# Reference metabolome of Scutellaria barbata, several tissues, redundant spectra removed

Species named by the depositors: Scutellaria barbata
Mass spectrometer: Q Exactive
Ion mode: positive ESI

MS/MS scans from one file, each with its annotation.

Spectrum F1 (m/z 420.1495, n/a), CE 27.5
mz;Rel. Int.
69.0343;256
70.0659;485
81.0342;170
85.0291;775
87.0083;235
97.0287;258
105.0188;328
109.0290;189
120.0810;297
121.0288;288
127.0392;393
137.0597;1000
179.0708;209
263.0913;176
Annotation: Composition C17H26NO11+; not identified further.
Assigned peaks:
  69.0343: C4H5O+
  81.0342: C5H5O+
  85.0291: C4H5O2+
  87.0083: C3H3O3+
  97.0287: C5H5O2+
  105.0188: C3H5O4+
  109.0290: C6H5O2+
  121.0288: C7H5O2+
  127.0392: C6H7O3+
  137.0597: C8H9O2+
  179.0708: C10H11O3+
  263.0913: C14H15O5+

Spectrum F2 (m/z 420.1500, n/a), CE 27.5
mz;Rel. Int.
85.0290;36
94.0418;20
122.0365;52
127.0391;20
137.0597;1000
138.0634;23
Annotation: Likely formula C17H22O11 ([M+NH4]+, ion C17H26NO11+).
Assigned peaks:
  137.0597: C8H9O2+
Structure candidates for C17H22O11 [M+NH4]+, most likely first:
  COc1cc(CO)ccc1OC1OC(COC(=O)CC(=O)O)C(O)C(O)C1O (in silico) (0.14)
  other (0.86)

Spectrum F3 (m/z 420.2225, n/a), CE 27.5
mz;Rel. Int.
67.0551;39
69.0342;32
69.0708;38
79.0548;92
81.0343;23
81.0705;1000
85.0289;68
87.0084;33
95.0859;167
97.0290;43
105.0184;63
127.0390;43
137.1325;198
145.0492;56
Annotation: Likely formula C19H30O9 ([M+NH4]+, ion C19H34NO9+).
Assigned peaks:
  79.0548: C6H7+
  81.0705: C6H9+
  85.0289: C4H5O2+
  95.0859: C7H11+
  97.0290: C5H5O2+
  105.0184: C3H5O4+
  127.0390: C6H7O3+
  137.1325: C10H17+
  145.0492: C6H9O4+
Structure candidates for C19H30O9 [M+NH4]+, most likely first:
  C=CC(C)(CCC=C(C)C)OC1OC(COC(=O)CC(=O)O)C(O)C(O)C1O (0.44)
  CC(C)=CCCC(C)=CCOC1OC(COC(=O)CC(=O)O)C(O)C(O)C1O (0.33)
  other (0.23)

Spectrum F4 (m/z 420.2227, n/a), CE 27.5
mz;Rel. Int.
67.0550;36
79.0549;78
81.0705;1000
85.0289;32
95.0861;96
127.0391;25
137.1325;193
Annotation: Likely formula C19H30O9 ([M+NH4]+, ion C19H34NO9+).
Assigned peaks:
  79.0549: C6H7+
  81.0705: C6H9+
  95.0861: C7H11+
  137.1325: C10H17+
Structure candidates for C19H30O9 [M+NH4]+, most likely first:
  C=CC(C)(CCC=C(C)C)OC1OC(COC(=O)CC(=O)O)C(O)C(O)C1O (0.44)
  CC(C)=CCCC(C)=CCOC1OC(COC(=O)CC(=O)O)C(O)C(O)C1O (0.33)
  other (0.23)

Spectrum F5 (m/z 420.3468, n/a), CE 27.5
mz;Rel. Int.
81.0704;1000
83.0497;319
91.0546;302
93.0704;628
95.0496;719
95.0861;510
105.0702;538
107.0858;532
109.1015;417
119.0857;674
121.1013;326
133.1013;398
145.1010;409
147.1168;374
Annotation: Composition C26H46NO3+; not identified further.
Assigned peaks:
  81.0704: C6H9+
  83.0497: C5H7O+
  91.0546: C7H7+
  93.0704: C7H9+
  95.0496: C6H7O+
  95.0861: C7H11+
  105.0702: C8H9+
  107.0858: C8H11+
  109.1015: C8H13+
  119.0857: C9H11+
  121.1013: C9H13+
  133.1013: C10H13+
  145.1010: C11H13+
  147.1168: C11H15+
